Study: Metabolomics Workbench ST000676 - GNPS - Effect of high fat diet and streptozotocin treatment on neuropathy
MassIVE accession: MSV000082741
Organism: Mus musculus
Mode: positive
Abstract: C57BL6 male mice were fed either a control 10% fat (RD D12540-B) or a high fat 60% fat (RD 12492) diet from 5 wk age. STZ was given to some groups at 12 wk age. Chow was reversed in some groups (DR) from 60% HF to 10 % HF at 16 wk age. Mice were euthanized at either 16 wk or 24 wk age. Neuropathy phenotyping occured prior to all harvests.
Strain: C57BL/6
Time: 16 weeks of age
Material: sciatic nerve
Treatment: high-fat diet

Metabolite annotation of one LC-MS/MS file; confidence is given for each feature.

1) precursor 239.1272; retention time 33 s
strong (>30%): 105.0337 [C7H5O+] 163.0754 [C10H11O2+ loss of C3H8O2]
medium (5-30%): 59.0518 77.0394 [C6H5+] 239.1278 [C13H19O4+ (precursor)]
weak (<5%): 117.0910
Result: Ion C13H19O4+, likely [M+H]+ of C13H18O4; structure open. Likely class: Benzene and substituted derivatives.
Structure candidates for C13H18O4 [M+H]+, most likely first: 1-(2-hydroxypropoxy)propan-2-yl benzoate, CC(O)COCC(C)OC(=O)c1ccccc1 30%; 3-(3-hydroxypropoxy)propyl benzoate, O=C(OCCCOCCCO)c1ccccc1 12%; 2-(2-hydroxypropoxy)propyl benzoate, CC(O)COC(C)COC(=O)c1ccccc1 6%; 1-(1-hydroxypropan-2-yloxy)propan-2-yl benzoate, CC(CO)OCC(C)OC(=O)c1ccccc1 6%; 2-(1-hydroxypropan-2-yloxy)propyl benzoate, CC(CO)OC(C)COC(=O)c1ccccc1 3%; not listed 43%

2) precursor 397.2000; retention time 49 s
strong (>30%): 119.0859 [C9H11+] 397.1996 [C24H29O5+ (precursor)]
medium (5-30%): 133.0653 [C9H9O+] 263.1268 [C15H19O4+]
weak (<5%): 117.0697 135.0808 [C9H11O+] 171.1160 199.1105 [C14H15O+] 207.1025
Result: Ion formula C24H29O5+; adduct and structure open.
Structure candidates for C24H30O6 [M+H-H2O]+, most likely first: Dimethyldibenzylidene sorbitol, Cc1ccc(C2OC3COC(c4ccc(C)c(C)c4)OC3C(C(O)CO)O2)cc1C 21%; Cc1ccc(C)c(C2OC3COC(c4cc(C)ccc4C)OC3C(C(O)CO)O2)c1 7%; not listed 72%

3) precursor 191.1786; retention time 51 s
strong (>30%): 135.1169 [C10H15+ loss of C4H8] 191.1804 [C14H23+ (precursor)]
medium (5-30%): 55.0601 77.0439 91.0534 [C7H7+] 93.0723 105.0699 [C8H9+ loss of C6H14] 107.0851 [C8H11+ loss of C6H12] 117.0674 119.0863 [C9H11+ loss of C5H12] 120.0978 121.1019 [C9H13+ loss of C5H10] 133.1028
weak (<5%): 79.0555 83.0881 113.9483 147.1169 [C11H15+ loss of C3H8] 149.1412
Result: Ion formula C14H23+; adduct and structure open.

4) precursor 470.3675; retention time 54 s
strong (>30%): 453.3413 [C23H49O8+ loss of NH3] 470.3696 [C23H52NO8+ (precursor)]
medium (5-30%): 74.0975 89.0610 102.1268 133.0859 [C6H13O3+] 327.2022 [C14H31O8+] 453.1758
weak (<5%): 171.1748 [C11H23O+] 177.1115 [C8H17O4+] 215.1960 259.2262 283.1787 303.1516 369.3465 429.1311 429.1498 435.3442
Result: Ion C23H52NO8+, likely [M+NH4]+ of C23H48O8; structure open. Likely class: Organooxygen compounds.
Structure candidates for C23H48O8 [M+NH4]+, most likely first: CCCCCCCCCOCCOCCOCCOCCOCCOCCOCCO 45%; not listed 55%

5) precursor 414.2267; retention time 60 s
strong (>30%): 119.0856 [C9H11+] 263.1275 [C15H19O4+] 397.2007 [C24H29O5+ loss of NH3] 414.2272 [C24H32NO5+ (precursor)]
medium (5-30%): 133.0639 [C9H9O+] 135.0799 [C9H11O+]
weak (<5%): 95.0491 102.1283 107.0849 129.0548 159.1163 199.1110 207.1008 217.1214 247.1331 [C15H19O3+]
Result: Ion C24H32NO5+, likely [M+NH4]+ of C24H28O5; structure open.

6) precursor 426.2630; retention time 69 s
strong (>30%): 88.1115 [C5H14N+] 119.0854 [C9H11+] 133.0639 [C9H9O+] 187.1131 285.2429 [C17H33O3+] 409.1796
medium (5-30%): 59.0627 99.0430 [C5H7O2+] 134.0682 157.1036 159.1129 160.1183 188.1151 254.2475 [C16H32NO+] 275.1535 291.1533 292.1640 408.2527 [C19H39NO6P+ loss of H2O]
Result: [M+H]+ of LPE 14:0, C19H40NO7P (rule-based lipid annotation).

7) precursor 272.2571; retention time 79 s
strong (>30%): 212.2355 [C14H30N+ loss of C2H4O2] 272.2577 [C16H34NO2+ (precursor)]
medium (5-30%): 87.0432 [C4H7O2+] 255.2306 [C16H31O2+ loss of NH3]
weak (<5%): 57.0722 129.0631 230.1440 230.2478 [C14H32NO+ loss of C2H2O] 237.1477 237.1868 237.2242 254.2462 [C16H32NO+ loss of H2O] 255.2020
Result: Ion C16H34NO2+, likely [M+H]+ of C16H33NO2; structure open.
Structure candidates for C16H33NO2 [M+H]+, most likely first: CCCCCCCCCCCCNCCOC(C)=O (in silico) 13%; not listed 87%

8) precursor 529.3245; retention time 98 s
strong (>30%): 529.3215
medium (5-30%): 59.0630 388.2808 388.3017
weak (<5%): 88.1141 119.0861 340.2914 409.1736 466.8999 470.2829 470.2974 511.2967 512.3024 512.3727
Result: No confident match or formula.

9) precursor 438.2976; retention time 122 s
strong (>30%): 266.2839 [C18H36N+] 438.2982 [C21H45NO6P+ (precursor)]
medium (5-30%): 133.0854 239.1481 284.2939 [C18H38NO+] 420.2878 [C21H43NO5P+ loss of H2O] 421.3514
weak (<5%): 89.0598 151.0964 155.0102 [C3H8O5P+] 177.1129 195.1223 364.2627 [C18H39NO4P+ loss of C3H6O2] 395.2581
Result: Tentative composition C21H45NO6P+.

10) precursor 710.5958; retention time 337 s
strong (>30%): 710.5922 [C42H80NO7+ (precursor)]
medium (5-30%): 264.2671 [C18H34N+]
weak (<5%): 88.1122 [C5H14N+] 184.0716 [C9H12O4+•] 252.2643 282.2805 [C18H36NO+] 284.2927 [C18H38NO+] 521.4453 [C32H59NO4+•] 521.4668 530.5193 530.5374 530.5579 532.5419 [C36H70NO+] 548.5330 [C40H68+•] 548.5548 708.2954 708.3390
Result: Ion C42H80NO7+, likely [M+H-H2O]+ of C42H81NO8; structure open.

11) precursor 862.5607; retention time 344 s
strong (>30%): 677.5497 862.5609 [C48H81NO10P+ (precursor)]
medium (5-30%): 804.5518 [C46H79NO8P+ loss of C2H2O2]
weak (<5%): 184.0730 339.2893
Result: [M+H]+ of PS 42:7, C48H80NO10P.

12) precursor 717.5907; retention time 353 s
strong (>30%): 184.0725 [C5H15NO4P+] 717.5885 [C40H82N2O6P+ (precursor)]
medium (5-30%): 699.5739
Result: [M+H]+ of SM 35:1;O2, C40H81N2O6P.

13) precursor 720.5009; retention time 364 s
strong (>30%): 184.0727 [C5H15NO4P+] 385.2742 [C25H37O3+] 579.5100 [C40H67O2+] 605.5508
medium (5-30%): 185.0750 186.0774 286.2469 336.2281 [C16H35NO4P+] 522.4575 523.4603 577.5198 [C37H69O4+] 622.4910 [C37H69NO4P+ loss of C4H2O3] 712.5490
weak (<5%): 285.2420 [C17H33O3+] 313.2725 [C19H37O3+] 361.2743 [C23H37O3+] 535.5087 [C35H67O3+] 703.5452
Result: Ion formula C41H71NO7P+; adduct and structure open. Likely class: Glycerophospholipids.

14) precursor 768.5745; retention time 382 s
strong (>30%): 579.5337 [C37H71O4+]
medium (5-30%): 751.5454 [C40H80O10P+ loss of NH3] 768.5674 [C40H83NO10P+ (precursor)]
weak (<5%): 627.5205
Result: Ion C40H83NO10P+, likely [M+NH4]+ of C40H79O10P; structure open. Likely class: Glycerophospholipids.

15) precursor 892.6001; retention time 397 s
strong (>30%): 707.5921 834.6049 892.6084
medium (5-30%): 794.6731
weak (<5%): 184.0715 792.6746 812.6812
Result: Lipid: PS 44:6 (C50H86NO10P, [M+H]+).

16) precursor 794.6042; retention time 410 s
strong (>30%): 794.6033 [C46H85NO7P+ (precursor)]
medium (5-30%): 184.0726 [C5H15NO4P+] 653.5397
weak (<5%): 609.5591 651.5328 652.5444 [C39H75NO4P+] 792.0787
Result: ether phosphatidylcholine; PC O-38:5; C46H84NO7P; [M+H]+. Sum composition; the individual chains are not resolved.

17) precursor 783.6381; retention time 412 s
strong (>30%): 184.0732 [C5H15NO4P+] 600.5010 724.4962
medium (5-30%): 146.9814 578.5209 599.5005 723.4921
Result: Ion C45H88N2O6P+, likely [M+H]+ of C45H87N2O6P; structure open. Likely class: Sphingolipids.

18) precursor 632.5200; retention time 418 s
strong (>30%): 335.2576 [C21H35O3+] 337.2750 597.4891 [C39H65O4+ loss of H2O + NH3] 615.4990 [C39H67O5+ loss of NH3] 632.5249 [C39H70NO5+ (precursor)]
medium (5-30%): 261.2243
weak (<5%): 135.1099 145.1001 159.1172 161.1359 243.2076 245.2188 259.2390 263.2372 [C18H31O+] 283.2203 317.2485 339.2905 517.4001
Result: Ion formula C39H70NO5+; adduct and structure open. Likely class: Glycerolipids.

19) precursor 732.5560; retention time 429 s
strong (>30%): 591.5342 [C38H71O4+] 732.5658
medium (5-30%): 184.0739 [C5H15NO4P+]
Result: Level 4: C40H79NO8P+.

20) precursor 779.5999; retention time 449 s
strong (>30%): 387.2895 [C25H39O3+] 388.2916 392.2938 [C24H40O4+•] 393.2945 [C22H42NaO4+] 638.5543
medium (5-30%): 389.3036 390.3040 511.3040 761.5638
weak (<5%): 294.3172 307.2994 308.3051 361.2695 418.3100 510.2876 637.5458
Result: Ion formula C44H84NaO9+; adduct and structure open. Another ion of the same compound would help confirm this.

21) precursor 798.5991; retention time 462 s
strong (>30%): 657.5804 [C43H77O4+] 780.6577 798.6089
medium (5-30%): 618.6058
weak (<5%): 184.0747 264.2689 [C18H34N+] 265.2738 600.6029 [C41H78NO+] 616.6010 617.6125 636.6266 [C41H82NO3+] 779.6609
Result: Fragments are those of a phosphatidylethanolamine. Mass fits PE 40:3, C45H84NO8P, as [M+H]+.

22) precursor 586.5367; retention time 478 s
strong (>30%): 551.5013 [C35H67O4+ loss of H2O + NH3]
medium (5-30%): 313.2741 [C19H37O3+] 586.5398 [C35H72NO5+ (precursor)]
weak (<5%): 264.2679 569.5140
Result: Ion C35H72NO5+, likely [M+NH4]+ of C35H68O5; structure open. Likely class: Glycerolipids.

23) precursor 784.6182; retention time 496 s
strong (>30%): 784.6190 [C45H87NO7P+ (precursor)]
medium (5-30%): 390.2769 395.3531 [C25H47O3+] 643.6038 [C43H79O3+] 766.6479
weak (<5%): 184.0725 [C5H15NO4P+] 264.2659 303.2978 339.2870 [C21H39O3+] 367.3300 392.2976 393.3367 [C25H45O3+] 421.3655 446.3418 464.3060 586.6030 604.5990 [C40H78NO2+] 728.5604 [C41H79NO7P+ loss of C4H8]
Result: Ion formula C45H87NO7P+; adduct and structure open. Likely class: Glycerophospholipids.

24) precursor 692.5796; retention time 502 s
strong (>30%): 692.5758 [C42H78NO6+ (precursor)]
medium (5-30%): 395.3126 [C24H43O4+] 421.3301 [C26H45O4+] 573.4833 [C37H65O4+] 577.5208 656.6396 674.6360
weak (<5%): 263.2330 290.2823 [C20H36N+] 393.2978 [C24H41O4+] 395.3395 407.3240 414.2699 587.4998 [C38H67O4+] 601.5087 644.6464 675.5476 675.5706
Result: Ion formula C42H78NO6+; adduct and structure open. Likely class: Glycerolipids.

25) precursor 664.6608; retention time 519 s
strong (>30%): 264.2684 [C18H34N+] 646.6481 [C43H84NO2+ loss of H2O] 664.6602 [C43H86NO3+ (precursor)]
medium (5-30%): 495.2646 496.2713 549.4836 552.3292 608.3942 628.6364 [C43H82NO+ loss of 2 H2O]
weak (<5%): 252.2681 282.2781 [C18H36NO+] 383.1463 440.1980 551.3400 607.3835 629.5451 647.5524 647.6697
Result: ceramide; Cer 18:1;O2/25:0; C43H85NO3; [M+H]+. Double-bond positions are not determined.

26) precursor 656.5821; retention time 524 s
strong (>30%): 383.3153 [C23H43O4+] 439.3768 [C27H51O4+] 656.5829 [C39H78NO6+ (precursor)]
medium (5-30%): 411.3456 [C25H47O4+] 467.4023 495.4418 [C31H59O4+] 523.4670 551.4869 551.5071 [C38H65NO+•]
weak (<5%): 309.0439 397.3307 437.9677 467.4325 523.4922 591.3778 591.3951 621.4131 621.5574
Result: Ion formula C39H78NO6+; adduct and structure open. Likely class: Glycerolipids.

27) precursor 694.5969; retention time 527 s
strong (>30%): 421.3295 [C26H45O4+] 575.5003 [C37H67O4+] 694.5966 [C42H80NO6+ (precursor)]
medium (5-30%): 397.3304 [C24H45O4+] 579.5325 [C37H71O4+]
weak (<5%): 263.2379 [C18H31O+] 395.3147 [C24H43O4+] 407.3149 [C25H43O4+] 423.3467 589.5181 [C38H69O4+] 603.5288 676.6562 677.5676
Result: Ion C42H80NO6+, likely [M+NH4]+ of C42H76O6; structure open. Likely class: Glycerolipids.

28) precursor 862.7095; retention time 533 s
strong (>30%): 862.7145 [C50H97NNaO8+ (precursor)]
medium (5-30%): 547.4703 573.4846 [C35H66NaO4+] 827.7148
weak (<5%): 184.0721 545.4541 [C33H62NaO4+] 549.4888 [C35H65O4+] 571.4695 [C35H64NaO4+] 575.5051 [C37H67O4+] 589.4818 [C35H66NaO5+] 591.4915 599.4993 [C37H68NaO4+] 601.5266 677.6383 [C42H86NaO4+] 809.6943 844.6750 845.7205 858.6834
Result: [M+Na]+ of HexCer 44:1;O2, C50H97NO8. Another ion of the same compound would help confirm this.

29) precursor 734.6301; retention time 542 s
strong (>30%): 734.6251 [C45H84NO6+ (precursor)]
medium (5-30%): 435.3449 [C27H47O4+] 437.3623 [C27H49O4+] 601.5173 [C39H69O4+] 629.5521
weak (<5%): 184.0723 [C9H12O4+•] 263.2373 [C18H31O+] 407.3123 [C25H43O4+] 409.3287 [C25H45O4+] 439.3785 [C27H51O4+] 461.3604 [C29H49O4+] 463.3778 [C29H51O4+] 489.3893 491.4112 547.4710 [C35H63O4+] 573.4843 [C37H65O4+] 575.4954 717.6002 [C45H81O6+ loss of NH3]
Result: Ion formula C45H84NO6+; adduct and structure open. Likely class: Glycerolipids.
